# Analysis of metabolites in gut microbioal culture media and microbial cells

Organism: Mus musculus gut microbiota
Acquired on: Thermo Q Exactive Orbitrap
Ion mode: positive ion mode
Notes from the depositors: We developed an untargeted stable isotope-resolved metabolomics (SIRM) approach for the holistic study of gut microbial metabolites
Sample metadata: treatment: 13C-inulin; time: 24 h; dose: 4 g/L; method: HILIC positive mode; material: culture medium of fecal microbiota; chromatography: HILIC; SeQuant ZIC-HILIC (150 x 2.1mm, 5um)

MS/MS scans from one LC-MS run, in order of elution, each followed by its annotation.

{"id": 2352, "parent_mz": 81.0452, "z": "1+", "rt_s": 400, "collision_energy": 30, "msms": [[52.0191, 2, "C3H2N+"], [54.0347, 31, "C3H4N+"], [55.0380, 1], [81.0453, 100, "precursor"]]}
Interpretation: Ion C4H5N2+, likely [M+H]+ of C4H4N2; structure open. (p = 0.97).
Possible structures for C4H4N2 [M+H]+ (probability): Pyrazine, c1cnccn1 16%; Pyrimidine, c1cncnc1 11%; Pyridazine, c1ccnnc1 6%; not listed 67%

{"id": 2353, "parent_mz": 720.3653, "z": "1+", "rt_s": 400, "collision_energy": 30, "msms": [[84.0812, 10, "C5H10N+"], [110.0715, 69, "C5H8N3+"], [116.0707, 10, "C5H10NO2+"], [129.1022, 29, "C6H13N2O+"], [138.0660, 9, "C6H8N3O+"], [156.0766, 31, "C6H10N3O2+"], [207.1491, 10, "C12H19N2O+"], [235.1185, 69], [251.1498, 25], [253.1290, 61], [337.1503, 10], [351.2498, 15], [355.1605, 22], [379.2444, 9], [440.2496, 26], [447.1977, 9], [450.2339, 55], [451.2371, 13], [468.2445, 40], [469.2480, 9], [492.2194, 31], [577.3083, 100, "C26H41N8O7+"], [578.3113, 33], [605.3032, 82, "C27H41N8O8+"], [606.3061, 28], [623.3137, 33, "C27H43N8O9+"], [624.3160, 9], [720.3659, 22, "precursor"]]}
Interpretation: Ion C32H50N9O10+, likely [M+H]+ of C32H49N9O10; structure open. (p = 0.92)

{"id": 2354, "parent_mz": 182.0809, "z": "1+", "rt_s": 400, "collision_energy": 30, "msms": [[73.0291, 16, "C3H5O2+"], [74.9906, 5], [78.9677, 6], [84.0449, 6, "C4H6NO+"], [87.0445, 89, "C4H7O2+"], [88.0479, 3], [90.9675, 33], [92.9633, 4], [96.0448, 100, "C5H6NO+"], [97.0481, 5], [108.9779, 33], [110.9736, 5], [110.9845, 4], [123.0553, 11], [136.0756, 4], [141.0656, 13], [155.0813, 13], [182.0810, 77, "precursor"]]}
Interpretation: The ion is C9H12NO3+. (p = 0.96)

{"id": 2355, "parent_mz": 221.0913, "z": "1+", "rt_s": 400, "collision_energy": 30, "msms": [[56.0503, 22, "C3H6N+"], [74.0607, 49, "C3H8NO+"], [86.0605, 9, "C4H8NO+"], [101.0617, 4], [102.0552, 3], [120.0656, 24], [130.0651, 13, "C9H8N+"], [132.0443, 6, "C8H6NO+"], [134.0269, 6], [146.0598, 5, "C9H8NO+"], [157.0759, 7, "C10H9N2+"], [158.0599, 25, "C10H8NO+"], [159.0632, 3], [159.0763, 5], [175.0864, 100, "C10H11N2O+"], [176.0896, 13], [203.0814, 4], [203.1023, 6], [204.0653, 4], [221.0918, 17, "precursor"]]}
Interpretation: The ion is C11H13N2O3+. (p = 0.99)

{"id": 2361, "parent_mz": 198.0251, "z": "1+", "rt_s": 401, "collision_energy": 30, "msms": [[73.0291, 32, "C3H5O2+"], [74.0065, 8, "C2H4NS+"], [90.9675, 20, "C2H3S2+"], [108.9778, 100, "C2H5OS2+"], [120.0114, 56, "C3H6NO2S+"], [151.9833, 5, "C3H6NO2S2+"], [152.0197, 4, "C4H10NOS2+"], [154.0867, 6], [155.0900, 12], [180.9985, 27, "C5H9O3S2+"], [198.0249, 8, "precursor"]]}
Interpretation: Ion C5H12NO3S2+, likely [M+H]+ of C5H11NO3S2; structure open. (p = 0.98).
Possible structures for C5H11NO3S2 [M+H]+ (probability): S-(2-Hydroxyethylmercapto)-cysteine, NC(CSSCCO)C(=O)O 48%; CC(O)SSCC(N)C(=O)O (in silico) 3%; not listed 49%

{"id": 2370, "parent_mz": 401.2021, "z": "1+", "rt_s": 403, "collision_energy": 30, "msms": [[70.0658, 6, "C4H8N+"], [72.0814, 100, "C4H10N+"], [73.0847, 4], [86.0969, 5, "C5H12N+"], [116.0707, 44, "C5H10NO2+"], [159.0762, 15, "C6H11N2O3+"], [187.0710, 43, "C7H11N2O4+"], [188.0746, 3], [215.1386, 8, "C10H19N2O3+"], [241.1177, 10, "C11H17N2O4+"], [258.1442, 3]]}
Interpretation: Ion C17H29N4O7+, likely [M+H]+ of C17H28N4O7; structure open. (p = 0.98)

{"id": 2371, "parent_mz": 261.0899, "z": "1+", "rt_s": 403, "collision_energy": 30, "msms": [[70.0658, 5, "C4H8N+"], [84.0449, 4, "C4H6NO+"], [84.0813, 37, "C5H10N+"], [86.0063, 10, "C3H4NS+"], [86.0969, 21, "C5H12N+"], [102.0916, 14, "C5H12NO+"], [130.0499, 4], [130.0862, 50, "C6H12NO2+"], [131.0895, 5], [132.0112, 78, "C4H6NO2S+"], [132.1017, 13, "C6H14NO2+"], [133.0146, 4], [147.1125, 4], [160.0298, 6], [198.1120, 3], [213.0688, 4], [215.0844, 100, "C9H15N2O2S+"], [216.0882, 10], [261.0896, 12, "precursor"]]}
Interpretation: Ion C10H17N2O4S+, likely [M+H]+ of C10H16N2O4S; structure open. (p = 0.78)

{"id": 2377, "parent_mz": 431.2126, "z": "1+", "rt_s": 404, "collision_energy": 30, "msms": [[70.0658, 8, "C4H8N+"], [72.0815, 12, "C4H10N+"], [86.0969, 100, "C5H12N+"], [87.1002, 6], [116.0707, 42, "C5H10NO2+"], [150.0774, 6], [175.0711, 4], [185.0554, 4], [203.0659, 13, "C7H11N2O5+"], [229.1542, 6, "C11H21N2O3+"], [270.1442, 5, "C12H20N3O4+"], [298.1390, 3]]}
Interpretation: Ion C18H31N4O8+, likely [M+H]+ of C18H30N4O8; structure open. (p = 0.98).
Possible structures for C18H30N4O8 [M+H]+ (probability): CC(C)CC(NC(=O)C(CC(=O)O)NC(=O)C(N)CO)C(=O)N1CCCC1C(=O)O (in silico) 9%; CCC(C)C(NC(=O)C(CC(=O)O)NC(=O)C(N)CO)C(=O)N1CCCC1C(=O)O (in silico) 3%; not listed 88%

{"id": 2378, "parent_mz": 291.1002, "z": "1+", "rt_s": 404, "collision_energy": 30, "msms": [[72.0815, 4], [100.0219, 7, "C4H6NS+"], [132.0113, 7, "C4H6NO2S+"], [136.1062, 5], [146.0268, 100, "C5H8NO2S+"], [147.0303, 6], [226.1561, 3], [245.0950, 7, "C10H17N2O3S+"], [255.1542, 4], [273.1648, 5], [291.1001, 4, "precursor"]]}
Interpretation: Ion C11H19N2O5S+, likely [M+H]+ of C11H18N2O5S; structure open. (p = 0.97).
Possible structures for C11H18N2O5S [M+H]+ (probability): CC(C)C(NC(=O)C1CSCC(C(=O)O)N1)C(=O)O (in silico) 9%; CC(C)C(NC(=O)C1(C)NC(C(=O)O)CS1)C(=O)O (in silico) 8%; not listed 83%

{"id": 2381, "parent_mz": 176.0916, "z": "1+", "rt_s": 404, "collision_energy": 30, "msms": [[60.0452, 8, "C2H6NO+"], [70.0658, 6, "C4H8N+"], [71.0498, 5, "C4H7O+"], [74.0607, 4], [84.0449, 6, "C4H6NO+"], [85.0289, 3], [86.0063, 3], [88.0398, 7, "C3H6NO2+"], [112.0759, 62, "C6H10NO+"], [113.0792, 4], [114.0373, 7], [130.0499, 7, "C5H8NO3+"], [130.0862, 100, "C6H12NO2+"], [131.0271, 4], [131.0815, 5], [131.0894, 8], [132.0112, 29], [133.0606, 6], [140.0704, 9, "C7H10NO2+"], [158.0269, 4], [158.0446, 8], [158.0598, 4], [158.0810, 38, "C7H12NO3+"], [160.0424, 7], [176.0915, 80, "precursor"]]}
Interpretation: Ion C7H14NO4+, likely [M+H]+ of C7H13NO4; structure open. Class: Carboxylic acids and derivatives. (p = 0.96).
Possible structures for C7H13NO4 [M+H]+ (probability): 2-(ethylamino)pentanedioic acid, CCNC(CCC(=O)O)C(=O)O 13%; not listed 87%

{"id": 2387, "parent_mz": 184.0715, "z": "1+", "rt_s": 405, "collision_energy": 30, "msms": [[56.0503, 7, "C3H6N+"], [70.0658, 8, "C4H8N+"], [87.0445, 22, "C4H7O2+"], [92.9633, 3], [95.0607, 4], [96.0448, 27, "C5H6NO+"], [110.0715, 81, "C5H8N3+"], [110.9736, 3], [111.0748, 4], [115.0503, 7, "C4H7N2O2+"], [118.9621, 8], [136.0756, 5], [136.9724, 15], [138.0660, 55, "C6H8N3O+"], [138.9681, 3], [139.0693, 4], [143.0450, 9, "C5H7N2O3+"], [156.0766, 100, "C6H10N3O2+"], [157.0799, 6], [165.0037, 6], [166.0610, 13, "C7H8N3O2+"], [167.0103, 3], [182.0810, 16], [184.0714, 58, "precursor"]]}
Interpretation: The ion is C7H10N3O3+. (p = 1.00)

{"id": 2390, "parent_mz": 381.1872, "z": "1+", "rt_s": 406, "collision_energy": 30, "msms": [[72.0815, 9, "C4H10N+"], [86.0969, 14, "C5H12N+"], [110.0715, 87, "C5H8N3+"], [116.0708, 9, "C5H10NO2+"], [118.0863, 10, "C5H12NO2+"], [120.0809, 9, "C8H10N+"], [132.1018, 6, "C6H14NO2+"], [136.9724, 8], [138.0661, 6, "C6H8N3O+"], [155.0925, 100, "C6H11N4O+"], [156.0959, 6], [166.0861, 8, "C9H12NO2+"], [172.0789, 6], [198.0581, 15], [212.0912, 6, "C10H14NO4+"], [221.1028, 8, "C10H13N4O2+"], [226.1182, 24, "C10H16N3O3+"], [227.1022, 26, "C10H15N2O4+"], [233.9886, 6], [244.0633, 9], [248.1140, 8, "C11H14N5O2+"], [249.0977, 46, "C11H13N4O3+"], [250.1011, 6], [266.1242, 60, "C11H16N5O3+"], [267.1278, 7], [336.1545, 9], [346.1515, 7, "C16H20N5O4+"], [379.2191, 13]]}
Interpretation: Ion C16H25N6O5+, likely [M+H]+ of C16H24N6O5; structure open. Class: Carboxylic acids and derivatives. (p = 0.96).
Possible structures for C16H24N6O5 [M+H]+ (probability): NC(=O)CCC(NC(=O)C(N)Cc1cnc[nH]1)C(=O)N1CCCC1C(=O)O 43%; not listed 57%

{"id": 2391, "parent_mz": 302.1341, "z": "1+", "rt_s": 406, "collision_energy": 30, "msms": [[70.0658, 10, "C4H8N+"], [72.0815, 10, "C4H10N+"], [84.0813, 2, "C5H10N+"], [86.0969, 18, "C5H12N+"], [101.0695, 4], [116.0707, 4, "C5H10NO2+"], [126.0913, 3, "C7H12NO+"], [130.0498, 7, "C5H8NO3+"], [130.0862, 2, "C6H12NO2+"], [132.1018, 3, "C6H14NO2+"], [133.0147, 2], [144.0653, 3, "C6H10NO3+"], [151.9833, 4], [154.0861, 3, "C8H12NO2+"], [158.0921, 6, "C6H12N3O2+"], [162.0446, 2], [182.9601, 3], [194.0664, 3, "C6H12NO6+"], [195.0246, 2], [196.0715, 2, "C8H10N3O3+"], [198.1122, 2, "C10H16NO3+"], [201.1230, 31, "C9H17N2O3+"], [202.0165, 4], [210.0869, 2, "C9H12N3O3+"], [256.1286, 6, "C11H18N3O4+"], [284.1234, 5, "C12H18N3O5+"], [300.1184, 3], [302.1340, 100, "precursor"]]}
Interpretation: Ion formula probably C12H20N3O6+. (p = 0.53)

{"id": 2392, "parent_mz": 348.1758, "z": "1+", "rt_s": 406, "collision_energy": 30, "msms": [[70.0658, 8, "C4H8N+"], [72.0815, 32, "C4H10N+"], [74.0607, 9, "C3H8NO+"], [84.0813, 6, "C5H10N+"], [86.0969, 100, "C5H12N+"], [88.0398, 12, "C3H6NO2+"], [102.0375, 10], [116.0707, 10, "C5H10NO2+"], [118.0864, 78, "C5H12NO2+"], [120.0656, 7, "C4H10NO3+"], [130.0862, 18, "C6H12NO2+"], [132.0113, 8], [132.1018, 8, "C6H14NO2+"], [144.0654, 7, "C6H10NO3+"], [146.0268, 24], [181.1333, 9, "C10H17N2O+"], [184.0755, 16, "C12H10NO+"], [187.1438, 7, "C9H19N2O2+"], [188.0739, 27], [189.0869, 6, "C7H13N2O4+"], [201.1231, 22, "C9H17N2O3+"], [213.0866, 12, "C9H13N2O4+"], [217.0816, 31, "C8H13N2O5+"], [218.0948, 14, "C13H14O3+•"], [227.1386, 10, "C11H19N2O3+"], [229.0969, 8, "C13H13N2O2+"], [235.0920, 32, "C8H15N2O6+"], [245.0949, 13]]}
Interpretation: Ion C14H26N3O7+, likely [M+H]+ of C14H25N3O7; structure open. (p = 0.99)

{"id": 2395, "parent_mz": 202.0167, "z": "1+", "rt_s": 407, "collision_energy": 30, "msms": [[70.0658, 43, "C4H8N+"], [73.0291, 15, "C3H5O2+"], [86.0605, 10, "C4H8NO+"], [86.0970, 8], [105.0007, 8, "C3H5O2S+"], [110.9736, 33], [110.9845, 17], [114.0373, 20, "C5H8NS+"], [114.0551, 11, "C5H8NO2+"], [116.0707, 20], [120.0115, 21, "C3H6NO2S+"], [122.0072, 11], [132.0113, 48, "C4H6NO2S+"], [132.0655, 12], [138.0006, 12, "C6H4NOS+"], [143.0450, 14], [156.0112, 12, "C6H6NO2S+"], [159.0763, 12], [174.0218, 50, "C6H8NO3S+"], [174.0582, 15], [182.9946, 8], [183.0762, 8], [184.0061, 100, "C7H6NO3S+"], [184.0752, 7], [185.0096, 8], [185.0555, 48], [186.0582, 25], [202.0166, 65, "precursor"]]}
Interpretation: The ion is C7H8NO4S+. (p = 0.95)

{"id": 2404, "parent_mz": 213.1230, "z": "1+", "rt_s": 408, "collision_energy": 30, "msms": [[53.0395, 3], [57.0707, 3], [70.0658, 100, "C4H8N+"], [71.0692, 5], [72.0815, 3], [74.0607, 7, "C3H8NO+"], [84.0449, 7, "C4H6NO+"], [84.0813, 6, "C5H10N+"], [95.0495, 5, "C6H7O+"], [105.0450, 3], [110.0715, 9], [116.0707, 34, "C5H10NO2+"], [132.0113, 3], [140.0705, 7, "C7H10NO2+"], [141.0003, 33], [158.0269, 21], [167.0813, 4], [167.1201, 4], [168.0764, 4], [169.0606, 4, "C7H9N2O3+"], [195.0762, 6], [213.1230, 48, "precursor"]]}
Interpretation: Ion C10H17N2O3+, likely [M+H]+ of C10H16N2O3; structure open. (p = 0.94).
Possible structures for C10H16N2O3 [M+H]+ (probability): Pro-Pro, O=C(O)C1CCCN1C(=O)C1CCCN1 48%; not listed 52%

{"id": 2405, "parent_mz": 182.0302, "z": "1+", "rt_s": 408, "collision_energy": 30, "msms": [[56.0503, 9, "C3H6N+"], [73.0291, 5, "C3H5O2+"], [76.0222, 4], [87.0445, 13, "C4H7O2+"], [88.0583, 6], [90.9675, 15, "C2H3S2+"], [96.0448, 14, "C5H6NO+"], [102.9851, 13, "C3H3O2S+"], [108.9779, 12, "C2H5OS2+"], [110.0715, 5], [118.9621, 52, "C3H3OS2+"], [134.0712, 6], [135.0665, 4], [136.0426, 4, "C4H10NO2S+"], [136.0756, 9], [136.9724, 100, "C3H5O2S2+"], [137.9759, 3], [138.0660, 6], [138.9682, 3], [156.0766, 8], [165.0037, 57, "C5H9O2S2+"], [165.0546, 5], [166.0077, 4], [180.0765, 16], [182.0306, 4, "precursor"]]}
Interpretation: The ion is C5H12NO2S2+. (p = 0.99)

{"id": 2406, "parent_mz": 219.0431, "z": "1+", "rt_s": 408, "collision_energy": 30, "msms": [[56.0504, 3], [60.0452, 12, "C2H6NO+"], [70.0659, 30, "C4H8N+"], [84.0449, 3], [86.0606, 27, "C4H8NO+"], [86.0969, 5], [87.0446, 3], [98.0604, 4, "C5H8NO+"], [103.0497, 6, "C3H7N2O2+"], [114.0551, 3], [126.0913, 9], [132.0113, 8, "C4H6NO2S+"], [154.0861, 24], [159.0763, 4], [160.0425, 27, "C6H10NO2S+"], [172.0966, 6], [174.0218, 10, "C6H8NO3S+"], [175.0863, 3], [184.0061, 19, "C7H6NO3S+"], [200.0916, 27], [201.0950, 3], [202.0166, 100, "C7H8NO4S+"], [203.0202, 9], [217.1179, 6]]}
Interpretation: Ion formula probably C7H11N2O4S+. (p = 0.65)

{"id": 2412, "parent_mz": 230.1132, "z": "1+", "rt_s": 409, "collision_energy": 30, "msms": [[70.0658, 8, "C4H8N+"], [74.0607, 2], [90.0554, 3, "C3H8NO2+"], [115.0868, 5, "C5H11N2O+"], [140.0704, 3, "C7H10NO2+"], [141.0657, 3, "C6H9N2O2+"], [149.0708, 2], [159.0763, 5, "C6H11N2O3+"], [166.0974, 2, "C8H12N3O+"], [167.0813, 2], [169.0607, 3, "C7H9N2O3+"], [184.1079, 55, "C8H14N3O2+"], [185.1113, 5], [195.0763, 3, "C9H11N2O3+"], [212.1028, 3, "C9H14N3O3+"], [213.0867, 4, "C9H13N2O4+"], [230.1132, 100, "precursor"]]}
Interpretation: The ion is C9H16N3O4+. (p = 0.99)

{"id": 2421, "parent_mz": 130.0862, "z": "1+", "rt_s": 411, "collision_energy": 30, "msms": [[74.0244, 5, "C2H4NO2+"], [84.0813, 100, "C5H10N+"], [85.0846, 6], [130.0862, 63, "precursor"]]}
Interpretation: Ion C6H12NO2+, likely [M+H]+ of C6H11NO2; structure open. (p = 0.94).
Possible structures for C6H11NO2 [M+H]+ (probability): Pipecolic acid, O=C(O)C1CCCCN1 19%; N-Methyl-L-proline, CN1CCCC1C(=O)O 5%; cycloleucine, NC1(C(=O)O)CCCC1 3%; not listed 73%

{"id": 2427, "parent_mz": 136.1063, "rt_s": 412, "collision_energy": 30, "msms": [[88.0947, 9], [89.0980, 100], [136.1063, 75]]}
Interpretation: Unknown.

{"id": 2431, "parent_mz": 148.0966, "z": "1+", "rt_s": 412, "collision_energy": 30, "msms": [[56.0504, 8, "C3H6N+"], [58.9958, 3], [74.0243, 100, "C2H4NO2+"], [75.0276, 3], [84.0813, 12, "C5H10N+"], [86.0606, 6, "C4H8NO+"], [86.9904, 5], [100.1035, 5], [102.0286, 31], [102.0553, 4], [102.0917, 6, "C5H12NO+"], [104.0531, 14], [105.0008, 11], [113.0598, 4], [128.0980, 4], [130.0863, 16, "C6H12NO2+"], [133.0317, 9], [146.1086, 3], [146.1173, 4], [148.0967, 13, "precursor"]]}
Interpretation: The ion is C6H14NO3+. (p = 1.00)
